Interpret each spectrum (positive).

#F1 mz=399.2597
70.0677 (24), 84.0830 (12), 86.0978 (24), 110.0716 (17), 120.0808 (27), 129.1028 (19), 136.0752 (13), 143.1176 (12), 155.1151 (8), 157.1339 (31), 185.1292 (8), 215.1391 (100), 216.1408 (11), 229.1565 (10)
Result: Ion C19H35N4O5+, likely [M+H]+ of C19H34N4O5; structure open. Likely class: Polypeptides. Estimated probability 0.97. Elutes at 3.4 min.
Possible structures for C19H34N4O5 [M+H]+ (probability): 0.07 CCC(C)C(NC(=O)C(C)N)C(=O)N1CCCC1C(=O)NC(C(=O)O)C(C)C (in silico) | 0.06 CC(C)CC(NC(=O)C(C)N)C(=O)N1CCCC1C(=O)NC(C(=O)O)C(C)C (in silico) | 0.03 CC(C)CC(N)C(=O)NC(C)C(=O)N1CCCC1C(=O)NC(C(=O)O)C(C)C (in silico) | 0.84 something else
Peak formulas, by exact mass: 110.0716 C5H8N3+ | 120.0808 C8H10N+ | 129.1028 C6H13N2O+ | 136.0752 C8H10NO+ | 143.1176 C7H15N2O+ | 157.1339 C8H17N2O+ | 185.1292 C9H17N2O2+ | 215.1391 C10H19N2O3+ (loss of C9H16N2O2)

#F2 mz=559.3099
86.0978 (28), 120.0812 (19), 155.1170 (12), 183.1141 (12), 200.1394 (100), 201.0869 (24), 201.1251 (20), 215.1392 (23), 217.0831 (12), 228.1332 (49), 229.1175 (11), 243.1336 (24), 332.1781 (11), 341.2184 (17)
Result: Ion C24H43N6O9+, likely [M+H]+ of C24H42N6O9; structure open. Estimated probability 0.96. Elutes at 3.5 min.
Peak formulas, by exact mass: 120.0812 C8H10N+ | 200.1394 C9H18N3O2+ | 201.0869 C8H13N2O4+ | 215.1392 C10H19N2O3+ | 217.0831 C9H9N6O+ | 228.1332 C8H16N6O2+• | 243.1336 C11H19N2O4+ | 332.1781 C9H26N5O8+

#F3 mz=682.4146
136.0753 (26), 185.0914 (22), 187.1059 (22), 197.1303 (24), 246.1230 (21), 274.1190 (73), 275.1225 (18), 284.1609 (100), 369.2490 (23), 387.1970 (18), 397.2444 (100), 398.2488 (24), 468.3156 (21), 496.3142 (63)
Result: Ion C32H56N7O9+, likely [M+H]+ of C32H55N7O9; structure open. Likely class: Polypeptides. Estimated probability 0.93. Elutes at 3.7 min.
Peak formulas, by exact mass: 136.0753 C8H10NO+ | 185.0914 C8H13N2O3+ | 246.1230 C13H16N3O2+ | 274.1190 C14H16N3O3+ | 496.3142 C24H42N5O6+ (loss of C8H14N2O3)

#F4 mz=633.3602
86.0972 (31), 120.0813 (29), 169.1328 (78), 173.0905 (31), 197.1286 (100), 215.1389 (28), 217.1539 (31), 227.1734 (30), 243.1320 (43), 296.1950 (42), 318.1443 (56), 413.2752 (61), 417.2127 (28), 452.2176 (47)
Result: Ion C31H49N6O8+, likely [M+H]+ of C31H48N6O8; structure open. Likely class: Polypeptides. Estimated probability 0.90. Elutes at 3.8 min.
Possible structures for C31H48N6O8 [M+H]+ (probability): 0.20 CC(C)C(NC(=O)C(NC(=O)C(NC(=O)C1CCCN1C(=O)C(Cc1ccc(O)cc1)NC(=O)CN)C(C)C)C(C)C)C(=O)O (in silico) | 0.80 something else
Peak formulas, by exact mass: 86.0972 C5H12N+ | 120.0813 C8H10N+ | 169.1328 C9H17N2O+ | 197.1286 C10H17N2O2+ | 215.1389 C10H19N2O3+ | 217.1539 C10H21N2O3+ | 243.1320 C9H17N5O3+• | 318.1443 C16H20N3O4+ | 413.2752 C20H37N4O5+ | 417.2127 C21H29N4O5+

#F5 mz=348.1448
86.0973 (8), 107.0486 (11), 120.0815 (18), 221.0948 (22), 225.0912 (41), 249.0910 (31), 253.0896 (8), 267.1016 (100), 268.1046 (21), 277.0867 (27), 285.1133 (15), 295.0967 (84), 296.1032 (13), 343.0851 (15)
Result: Ion C18H22NO6+, likely [M+NH4]+ of C18H18O6; structure open. Estimated probability 0.97. Elutes at 4.1 min.
Peak formulas, by exact mass: 107.0486 C7H7O+ | 225.0912 C15H13O2+ (loss of C3H9NO4) | 249.0910 C17H13O2+ (loss of CH9NO4) | 267.1016 C17H15O3+ (loss of CH7NO3) | 277.0867 C18H13O3+ (loss of H9NO3) | 285.1133 C17H17O4+ (loss of CH5NO2) | 295.0967 C18H15O4+ (loss of 2 H2O + NH3) | 296.1032 C18H16O4+•

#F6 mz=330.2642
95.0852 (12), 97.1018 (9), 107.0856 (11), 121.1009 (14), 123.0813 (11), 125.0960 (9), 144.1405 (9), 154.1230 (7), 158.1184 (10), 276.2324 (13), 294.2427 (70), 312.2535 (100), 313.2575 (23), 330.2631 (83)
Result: Ion C18H36NO4+, likely [M+H]+ of C18H35NO4; structure open. Estimated probability 0.77. Elutes at 4.2 min.
Peak formulas, by exact mass: 95.0852 C7H11+ | 97.1018 C7H13+ | 107.0856 C8H11+ | 121.1009 C9H13+ | 123.0813 C8H11O+ | 125.0960 C8H13O+ | 154.1230 C9H16NO+ (loss of C9H20O3) | 158.1184 C8H16NO2+ (loss of C10H20O2) | 276.2324 C18H30NO+ (loss of 3 H2O) | 294.2427 C18H32NO2+ (loss of 2 H2O) | 312.2535 C18H34NO3+ (loss of H2O) | 330.2631 C18H36NO4+ precursor

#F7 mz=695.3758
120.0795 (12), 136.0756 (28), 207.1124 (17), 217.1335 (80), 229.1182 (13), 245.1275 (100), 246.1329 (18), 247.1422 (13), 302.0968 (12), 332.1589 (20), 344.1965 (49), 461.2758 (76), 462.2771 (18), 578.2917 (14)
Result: Ion C36H51N6O8+, likely [M+H]+ of C36H50N6O8; structure open. Likely class: Polypeptides. Estimated probability 0.98. Elutes at 4.3 min.
Possible structures for C36H50N6O8 [M+H]+ (probability): 0.22 CC(NC(=O)C(N)Cc1ccc(O)cc1)C(=O)N1CCCC1C(=O)NC(Cc1ccccc1)C(=O)NC(C(=O)NC(C(=O)O)C(C)C)C(C)C (in silico) | 0.78 something else
Peak formulas, by exact mass: 136.0756 C8H10NO+ | 207.1124 C11H15N2O2+ | 217.1335 C13H17N2O+ | 229.1182 C10H17N2O4+ | 302.0968 C23H12N+ | 344.1965 C19H26N3O3+ | 461.2758 C24H37N4O5+ | 578.2917 C35H38N4O4+•

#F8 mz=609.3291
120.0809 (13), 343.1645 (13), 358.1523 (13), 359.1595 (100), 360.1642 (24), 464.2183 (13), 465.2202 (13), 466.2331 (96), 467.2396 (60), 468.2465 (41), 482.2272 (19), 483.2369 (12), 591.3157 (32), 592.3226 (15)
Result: Ion C33H45N4O7+, likely [M+H]+ of C33H44N4O7; structure open. Likely class: Tetrapyrroles and derivatives. Estimated probability 0.97. Elutes at 4.3 min.
Peak formulas, by exact mass: 120.0809 C8H10N+ | 343.1645 C19H23N2O4+ | 358.1523 C19H22N2O5+• | 359.1595 C19H23N2O5+ | 464.2183 C26H30N3O5+ (loss of C7H15NO2) | 466.2331 C26H32N3O5+ (loss of C7H13NO2) | 467.2396 C26H33N3O5+• | 482.2272 C26H32N3O6+ (loss of C7H13NO) | 483.2369 C28H35O7+ (loss of C5H10N4) | 591.3157 C33H43N4O6+ (loss of H2O)

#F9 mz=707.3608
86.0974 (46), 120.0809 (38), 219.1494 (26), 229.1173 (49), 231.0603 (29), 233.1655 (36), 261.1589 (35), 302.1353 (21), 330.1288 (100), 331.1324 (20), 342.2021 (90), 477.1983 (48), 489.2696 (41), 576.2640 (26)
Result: Ion C33H51N6O11+, likely [M+H]+ of C33H50N6O11; structure open. Estimated probability 0.92. Elutes at 4.3 min.
Peak formulas, by exact mass: 86.0974 C5H12N+ | 120.0809 C8H10N+ | 219.1494 C13H19N2O+ | 229.1173 C8H15N5O3+• | 233.1655 C14H21N2O+ | 302.1353 C12H20N3O6+ | 342.2021 C16H28N3O5+ | 477.1983 C22H29N4O8+

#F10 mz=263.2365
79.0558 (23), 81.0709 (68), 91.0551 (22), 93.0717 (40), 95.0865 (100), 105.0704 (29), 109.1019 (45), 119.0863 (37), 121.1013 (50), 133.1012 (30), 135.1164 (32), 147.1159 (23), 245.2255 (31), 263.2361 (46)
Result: Ion formula C18H31O+; adduct and structure open. Estimated probability 1.00. Elutes at 7.0 min.
Peak formulas, by exact mass: 81.0709 C6H9+ (loss of C12H22O) | 91.0551 C7H7+ (loss of C11H24O) | 95.0865 C7H11+ (loss of C11H20O) | 105.0704 C8H9+ (loss of C10H22O) | 109.1019 C8H13+ (loss of C10H18O) | 119.0863 C9H11+ (loss of C9H20O) | 121.1013 C9H13+ (loss of C9H18O) | 133.1012 C10H13+ (loss of C8H18O) | 135.1164 C10H15+ (loss of C8H16O) | 245.2255 C18H29+ (loss of H2O) | 263.2361 C18H31O+ precursor

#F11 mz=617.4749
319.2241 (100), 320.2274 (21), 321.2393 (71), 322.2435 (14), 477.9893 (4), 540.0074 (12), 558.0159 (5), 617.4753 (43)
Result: Ion formula C36H66NaO6+; adduct and structure open. This ion alone may not settle the call. Estimated probability 0.90. Elutes at 8.8 min.
Peak formulas, by exact mass: 319.2241 C18H32NaO3+ | 321.2393 C18H34NaO3+ | 617.4753 C36H66NaO6+ precursor

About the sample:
Organism: Mus musculus
Instrument: maXis
Preparation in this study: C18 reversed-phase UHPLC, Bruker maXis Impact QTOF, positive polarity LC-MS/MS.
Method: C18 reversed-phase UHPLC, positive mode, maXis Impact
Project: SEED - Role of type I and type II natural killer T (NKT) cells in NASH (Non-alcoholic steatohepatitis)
